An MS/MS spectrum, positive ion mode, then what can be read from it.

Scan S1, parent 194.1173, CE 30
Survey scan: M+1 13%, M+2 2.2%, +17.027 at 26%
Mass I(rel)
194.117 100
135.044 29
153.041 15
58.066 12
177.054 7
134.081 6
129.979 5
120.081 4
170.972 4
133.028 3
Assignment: The ion is C11H16NO2+. Observed at 7.7 min.
Assigned peaks: 194.117 precursor; 135.044 C8H7O2+ (C3H9N lost); 120.081 C8H10N+ (C3H6O2 lost); 58.066 C3H8N+ (C8H8O2 lost)

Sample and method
Organism or sample type: Mus musculus
Mass spectrometer: Thermo Q Exactive Orbitrap
Study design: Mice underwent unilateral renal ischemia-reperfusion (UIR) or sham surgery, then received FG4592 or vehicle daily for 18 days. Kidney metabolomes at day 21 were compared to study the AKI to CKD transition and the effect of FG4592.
Run details: method: positive mode; time: day 21 after surgery; material: kidney; treatment: unilateral ischemia-reperfusion (UIR); strain: C57BL/6
Title: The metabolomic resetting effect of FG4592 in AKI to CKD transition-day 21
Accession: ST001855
